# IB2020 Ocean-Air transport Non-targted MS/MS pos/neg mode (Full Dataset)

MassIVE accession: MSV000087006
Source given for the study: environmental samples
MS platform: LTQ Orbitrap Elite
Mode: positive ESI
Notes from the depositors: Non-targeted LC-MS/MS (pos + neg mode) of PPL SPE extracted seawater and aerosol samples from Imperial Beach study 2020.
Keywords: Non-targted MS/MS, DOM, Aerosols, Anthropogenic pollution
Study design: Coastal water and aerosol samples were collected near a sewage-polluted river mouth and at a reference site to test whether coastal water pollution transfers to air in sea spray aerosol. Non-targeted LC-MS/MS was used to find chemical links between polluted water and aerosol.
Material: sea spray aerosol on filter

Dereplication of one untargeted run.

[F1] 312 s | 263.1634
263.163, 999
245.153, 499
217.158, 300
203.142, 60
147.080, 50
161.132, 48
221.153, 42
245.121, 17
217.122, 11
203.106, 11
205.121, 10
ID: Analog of Terrecyclic Acid (C=C1C(=O)CC2C3CCC(C(=O)O)C12CC3(C)C); mass difference +14.0157, +CH2. Formula C16H22O3, [M+H]+. The formula is firmer than the structure.
Fragment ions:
- 147.080 = C10H11O+
- 161.132 = C12H17+
- 203.142 = C14H19O+ (C2H4O2 lost)
- 217.158 = C15H21O+ (CH2O2 lost)
- 221.153 = C14H21O2+ (C2H2O lost)
- 245.153 = C16H21O2+ (H2O lost)
- 263.163 = precursor

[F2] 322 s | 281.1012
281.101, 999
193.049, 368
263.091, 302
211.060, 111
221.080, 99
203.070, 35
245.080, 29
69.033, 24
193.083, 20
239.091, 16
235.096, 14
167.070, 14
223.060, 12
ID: Likely formula C14H16O6 ([M+H]+, ion C14H17O6+).
Fragment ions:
- 69.033 = C4H5O+
- 193.049 = C10H9O4+ (C4H8O2 lost)
- 203.070 = C12H11O3+ (C2H6O3 lost)
- 211.060 = C10H11O5+ (C4H6O lost)
- 221.080 = C12H13O4+ (C2H4O2 lost)
- 239.091 = C12H15O5+ (C2H2O lost)
- 245.080 = C14H13O4+ (2 H2O lost)
- 263.091 = C14H15O5+ (H2O lost)
- 281.101 = precursor

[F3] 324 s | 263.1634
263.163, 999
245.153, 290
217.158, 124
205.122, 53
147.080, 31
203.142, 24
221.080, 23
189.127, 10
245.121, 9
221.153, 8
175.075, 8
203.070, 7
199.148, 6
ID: Ion formula C16H23O3+; adduct and structure open.
Fragment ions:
- 147.080 = C10H11O+
- 203.142 = C14H19O+ (C2H4O2 lost)
- 205.122 = C13H17O2+ (C3H6O lost)
- 217.158 = C15H21O+ (CH2O2 lost)
- 245.153 = C16H21O2+ (H2O lost)
- 263.163 = precursor

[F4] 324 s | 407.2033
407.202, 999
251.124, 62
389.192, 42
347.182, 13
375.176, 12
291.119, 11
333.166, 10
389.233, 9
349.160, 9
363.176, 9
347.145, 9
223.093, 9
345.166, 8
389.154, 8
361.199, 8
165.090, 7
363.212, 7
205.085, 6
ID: Likely formula C20H32O7 ([M+Na]+, ion C20H32NaO7+).
Fragment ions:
- 165.090 = C10H13O2+
- 205.085 = C12H13O3+
- 223.093 = C10H16NaO4+
- 251.124 = C12H20NaO4+
- 291.119 = C14H20NaO5+
- 333.166 = C17H26NaO5+ (C3H6O2 lost)
- 345.166 = C18H26NaO5+ (C2H6O2 lost)
- 347.145 = C17H24NaO6+ (C3H8O lost)
- 347.182 = C18H28NaO5+ (C2H4O2 lost)
- 349.160 = C17H26NaO6+ (C3H6O lost)
- 363.176 = C18H28NaO6+ (C2H4O lost)
- 363.212 = C19H32NaO5+ (CO2 lost)
- 375.176 = C19H28NaO6+ (CH4O lost)
- 389.192 = C20H30NaO6+ (H2O lost)
- 407.202 = precursor
Possible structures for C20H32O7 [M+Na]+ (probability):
- CCC1C(O)C(C)C(=O)C=CC=CCC(C)OC(=O)CC(O)C(OC)C1O: 0.07
- CCC1CC(C)C(=O)C=CC=CC(O)C(C)OC(=O)CC(O)C(OC)C1O: 0.06
- not listed: 0.87

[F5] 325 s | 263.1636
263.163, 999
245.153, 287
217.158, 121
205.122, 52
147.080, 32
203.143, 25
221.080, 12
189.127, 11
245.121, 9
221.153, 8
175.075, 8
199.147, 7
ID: Likely formula C16H22O3 ([M+H]+, ion C16H23O3+).
Fragment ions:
- 147.080 = C10H11O+
- 203.143 = C14H19O+ (C2H4O2 lost)
- 205.122 = C13H17O2+ (C3H6O lost)
- 217.158 = C15H21O+ (CH2O2 lost)
- 245.153 = C16H21O2+ (H2O lost)
- 263.163 = precursor

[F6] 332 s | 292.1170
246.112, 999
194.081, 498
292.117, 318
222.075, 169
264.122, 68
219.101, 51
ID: Ion formula C15H18NO5+; adduct and structure open.
Fragment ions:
- 194.081 = C10H12NO3+ (C5H6O2 lost)
- 219.101 = C13H15O3+ (C2H3NO2 lost)
- 222.075 = C11H12NO4+ (C4H6O lost)
- 246.112 = C14H16NO3+ (CH2O2 lost)
- 264.122 = C14H18NO4+ (CO lost)
- 292.117 = precursor

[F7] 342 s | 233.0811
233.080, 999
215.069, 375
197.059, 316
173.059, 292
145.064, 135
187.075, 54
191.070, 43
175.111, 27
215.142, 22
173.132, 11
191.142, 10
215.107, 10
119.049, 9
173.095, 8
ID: Ion formula C13H13O4+; adduct and structure open.
Fragment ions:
- 145.064 = C10H9O+ (C3H4O3 lost)
- 173.059 = C11H9O2+ (C2H4O2 lost)
- 187.075 = C12H11O2+ (CH2O2 lost)
- 191.070 = C11H11O3+ (C2H2O lost)
- 197.059 = C13H9O2+ (2 H2O lost)
- 215.069 = C13H11O3+ (H2O lost)
- 233.080 = precursor

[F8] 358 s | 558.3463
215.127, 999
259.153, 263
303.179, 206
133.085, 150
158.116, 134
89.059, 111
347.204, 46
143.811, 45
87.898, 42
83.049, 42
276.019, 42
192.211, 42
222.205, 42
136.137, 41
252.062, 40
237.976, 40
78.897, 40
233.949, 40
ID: Likely formula C25H48O12 ([M+NH4]+, ion C25H52NO12+).
Fragment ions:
- 83.049 = C5H7O+
- 89.059 = C4H9O2+
- 133.085 = C6H13O3+
- 158.116 = C8H16NO2+
- 215.127 = C11H19O4+
- 259.153 = C13H23O5+
- 303.179 = C15H27O6+
Possible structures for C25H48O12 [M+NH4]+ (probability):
- O=C(O)CCCCCCCC(=O)OCCOCCOCCOCCOCCOCCOCCOCCO (in silico): 0.13
- O=C(CCCCCCCC(=O)OCCOCCOCCOCCO)OCCOCCOCCOCCO (in silico): 0.09
- not listed: 0.78

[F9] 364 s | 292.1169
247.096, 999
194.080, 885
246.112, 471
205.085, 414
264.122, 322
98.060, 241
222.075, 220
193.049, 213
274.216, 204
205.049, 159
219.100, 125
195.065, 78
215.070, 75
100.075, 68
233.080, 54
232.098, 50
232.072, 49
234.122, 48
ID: Likely formula C15H17NO5 ([M+H]+, ion C15H18NO5+).
Fragment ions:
- 98.060 = C5H8NO+
- 100.075 = C5H10NO+
- 193.049 = C10H9O4+ (C5H9NO lost)
- 194.080 = C10H12NO3+ (C5H6O2 lost)
- 195.065 = C10H11O4+ (C5H7NO lost)
- 205.049 = C11H9O4+ (C4H9NO lost)
- 205.085 = C12H13O3+ (C3H5NO2 lost)
- 215.070 = C13H11O3+ (C2H7NO2 lost)
- 219.100 = C13H15O3+ (C2H3NO2 lost)
- 222.075 = C11H12NO4+ (C4H6O lost)
- 233.080 = C13H13O4+ (C2H5NO lost)
- 246.112 = C14H16NO3+ (CH2O2 lost)
- 247.096 = C14H15O4+ (CH3NO lost)
- 264.122 = C14H18NO4+ (CO lost)

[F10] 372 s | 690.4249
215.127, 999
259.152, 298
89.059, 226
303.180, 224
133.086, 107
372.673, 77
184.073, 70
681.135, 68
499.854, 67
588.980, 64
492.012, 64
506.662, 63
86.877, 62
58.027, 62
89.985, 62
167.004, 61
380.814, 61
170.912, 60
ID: Likely formula C31H60O15 ([M+NH4]+, ion C31H64NO15+).
Fragment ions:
- 89.059 = C4H9O2+
- 133.086 = C6H13O3+
- 215.127 = C11H19O4+
- 259.152 = C13H23O5+
- 303.180 = C15H27O6+
Possible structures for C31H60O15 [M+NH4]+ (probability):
- O=C(O)CCCCCCCC(=O)OCCOCCOCCOCCOCCOCCOCCOCCOCCOCCOCCO (in silico): 0.20
- not listed: 0.80

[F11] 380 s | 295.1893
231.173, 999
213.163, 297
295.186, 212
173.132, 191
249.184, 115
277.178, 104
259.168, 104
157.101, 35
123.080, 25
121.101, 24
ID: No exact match. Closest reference: Zaluzanin C, 15-hydroxy, C=C1C(=O)OC2C1CCC(=C)C1CC(O)C(CO)C12 ([M+H]+ 265.1434), shifted by +30.0470 (+C2H6). Ion C17H27O4+, neutral C17H26O4. The scaffold is a hypothesis.
Fragment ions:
- 121.101 = C9H13+
- 157.101 = C12H13+
- 173.132 = C13H17+
- 213.163 = C16H21+ (CH6O4 lost)
- 231.173 = C16H23O+ (CH2O2 + H2O lost)
- 249.184 = C16H25O2+ (CH2O2 lost)
- 259.168 = C17H23O2+ (2 H2O lost)
- 277.178 = C17H25O3+ (H2O lost)
- 295.186 = precursor

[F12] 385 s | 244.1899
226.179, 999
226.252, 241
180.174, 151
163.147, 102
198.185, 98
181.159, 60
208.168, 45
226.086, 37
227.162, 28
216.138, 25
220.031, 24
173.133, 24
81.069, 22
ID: Likely formula C13H25NO3 ([M+H]+, ion C13H26NO3+).
Fragment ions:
- 163.147 = C12H19+ (CH7NO3 lost)
- 180.174 = C12H22N+ (CH2O2 + H2O lost)
- 181.159 = C12H21O+ (CH5NO2 lost)
- 198.185 = C12H24NO+ (CH2O2 lost)
- 208.168 = C13H22NO+ (2 H2O lost)
- 226.179 = C13H24NO2+ (H2O lost)
Possible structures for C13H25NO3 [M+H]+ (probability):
- 13-amino-13-oxotridecanoic acid, NC(=O)CCCCCCCCCCCC(=O)O (in silico): 0.08
- N-Undecanoylglycine, CCCCCCCCCCC(=O)NCC(=O)O: 0.05
- NCCCC(=O)CCCCCCCCC(=O)O (in silico): 0.04
- not listed: 0.83

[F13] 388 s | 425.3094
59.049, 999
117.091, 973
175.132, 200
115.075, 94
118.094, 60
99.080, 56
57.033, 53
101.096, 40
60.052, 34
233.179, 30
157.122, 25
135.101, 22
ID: Putatively PPG (7) (C21H44O8, [M+H]+): C(C)(COC(C)CO)OCC(C)OCC(C)OCC(C)OCC(C)OCC(C)O.
Fragment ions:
- 57.033 = C3H5O+
- 59.049 = C3H7O+
- 99.080 = C6H11O+
- 101.096 = C6H13O+
- 117.091 = C6H13O2+
- 157.122 = C9H17O2+
- 175.132 = C9H19O3+

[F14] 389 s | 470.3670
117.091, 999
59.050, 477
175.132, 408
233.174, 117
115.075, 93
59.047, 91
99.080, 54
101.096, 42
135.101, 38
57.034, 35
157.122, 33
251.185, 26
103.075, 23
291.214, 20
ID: Likely formula C23H48O8 ([M+NH4]+, ion C23H52NO8+). Class: Organooxygen compounds.
Fragment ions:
- 59.050 = C3H7O+
- 99.080 = C6H11O+
- 101.096 = C6H13O+
- 115.075 = C6H11O2+
- 117.091 = C6H13O2+
- 175.132 = C9H19O3+
- 233.174 = C12H25O4+
Possible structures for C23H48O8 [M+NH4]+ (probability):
- CCOC(C)COC(C)COC(C)COC(C)COC(C)COC(C)COC(C)CO: 0.24
- CCOCC(C)OCC(C)OCC(C)OCC(C)OCC(C)OCC(C)OCC(C)O: 0.22
- not listed: 0.54

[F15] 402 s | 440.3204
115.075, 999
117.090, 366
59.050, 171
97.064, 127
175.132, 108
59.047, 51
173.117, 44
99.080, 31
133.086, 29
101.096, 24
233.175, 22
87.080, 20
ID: Likely formula C21H42O8 ([M+NH4]+, ion C21H46NO8+). Class: Organooxygen compounds.
Fragment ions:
- 59.050 = C3H7O+
- 97.064 = C6H9O+
- 115.075 = C6H11O2+
- 117.090 = C6H13O2+
- 173.117 = C9H17O3+
- 175.132 = C9H19O3+
Possible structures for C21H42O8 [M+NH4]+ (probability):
- CC(O)COC(C)COC(C)COC(C)COC(C)COC(C)COCC1CO1 (in silico): 0.13
- not listed: 0.87

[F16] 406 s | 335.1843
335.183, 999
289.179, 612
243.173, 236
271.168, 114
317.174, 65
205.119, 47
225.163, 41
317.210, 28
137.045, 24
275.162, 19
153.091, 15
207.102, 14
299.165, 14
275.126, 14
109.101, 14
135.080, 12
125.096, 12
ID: Likely formula C19H26O5 ([M+H]+, ion C19H27O5+).
Fragment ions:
- 225.163 = C17H21+
- 243.173 = C17H23O+ (C2H4O4 lost)
- 271.168 = C18H23O2+ (CH2O2 + H2O lost)
- 289.179 = C18H25O3+ (CH2O2 lost)
- 317.174 = C19H25O4+ (H2O lost)
- 335.183 = precursor

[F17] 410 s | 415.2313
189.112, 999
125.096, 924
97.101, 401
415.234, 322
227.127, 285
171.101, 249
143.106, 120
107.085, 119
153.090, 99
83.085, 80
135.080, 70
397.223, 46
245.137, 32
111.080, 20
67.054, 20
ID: Ion formula C21H35O8+; adduct and structure open.
Fragment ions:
- 83.085 = C6H11+
- 97.101 = C7H13+
- 107.085 = C8H11+
- 125.096 = C8H13O+
- 135.080 = C9H11O+
- 143.106 = C8H15O2+
- 153.090 = C9H13O2+
- 171.101 = C9H15O3+
- 189.112 = C9H17O4+
- 227.127 = C12H19O4+
- 415.234 = precursor

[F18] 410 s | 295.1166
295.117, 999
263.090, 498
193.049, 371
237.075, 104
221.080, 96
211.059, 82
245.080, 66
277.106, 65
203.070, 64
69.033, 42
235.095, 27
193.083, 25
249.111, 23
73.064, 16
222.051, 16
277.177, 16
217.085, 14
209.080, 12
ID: Likely formula C15H18O6 ([M+H]+, ion C15H19O6+).
Fragment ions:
- 69.033 = C4H5O+
- 193.049 = C10H9O4+
- 203.070 = C12H11O3+ (C3H8O3 lost)
- 211.059 = C10H11O5+ (C5H8O lost)
- 221.080 = C12H13O4+ (C3H6O2 lost)
- 235.095 = C13H15O4+ (C2H4O2 lost)
- 237.075 = C12H13O5+ (C3H6O lost)
- 245.080 = C14H13O4+ (CH6O2 lost)
- 249.111 = C14H17O4+ (CH2O2 lost)
- 263.090 = C14H15O5+ (CH4O lost)
- 277.106 = C15H17O5+ (H2O lost)
- 295.117 = precursor
Possible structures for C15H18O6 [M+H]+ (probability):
- Erinaceolactone G, COC(=O)CC(C)Cc1c(OC)cc2c(c1O)COC2=O: 0.18
- COc1cc(O)c2c(c1)C1OC(C)(OC)CC1(O)CC2=O: 0.03
- not listed: 0.79

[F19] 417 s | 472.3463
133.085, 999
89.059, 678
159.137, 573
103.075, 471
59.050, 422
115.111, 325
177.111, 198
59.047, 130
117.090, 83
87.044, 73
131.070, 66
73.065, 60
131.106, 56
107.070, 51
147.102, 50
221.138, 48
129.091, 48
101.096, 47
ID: Likely formula C22H46O9 ([M+NH4]+, ion C22H50NO9+). Class: Organooxygen compounds.
Fragment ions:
- 59.050 = C3H7O+
- 73.065 = C4H9O+
- 87.044 = C4H7O2+
- 89.059 = C4H9O2+
- 101.096 = C6H13O+
- 103.075 = C5H11O2+
- 107.070 = C4H11O3+
- 115.111 = C7H15O+
- 117.090 = C6H13O2+
- 129.091 = C7H13O2+
- 131.070 = C6H11O3+
- 131.106 = C7H15O2+
- 133.085 = C6H13O3+
- 147.102 = C7H15O3+
- 159.137 = C9H19O2+
- 177.111 = C8H17O4+
- 221.138 = C10H21O5+

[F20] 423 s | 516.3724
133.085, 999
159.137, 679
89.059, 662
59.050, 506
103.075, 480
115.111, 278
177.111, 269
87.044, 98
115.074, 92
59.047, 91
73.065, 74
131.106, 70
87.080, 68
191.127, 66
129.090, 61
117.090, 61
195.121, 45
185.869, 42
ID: Likely formula C24H50O10 ([M+NH4]+, ion C24H54NO10+). Class: Organooxygen compounds.
Fragment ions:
- 59.050 = C3H7O+
- 73.065 = C4H9O+
- 87.044 = C4H7O2+
- 87.080 = C5H11O+
- 89.059 = C4H9O2+
- 103.075 = C5H11O2+
- 115.074 = C6H11O2+
- 115.111 = C7H15O+
- 117.090 = C6H13O2+
- 129.090 = C7H13O2+
- 131.106 = C7H15O2+
- 133.085 = C6H13O3+
- 159.137 = C9H19O2+
- 177.111 = C8H17O4+
- 191.127 = C9H19O4+
- 195.121 = C8H19O5+
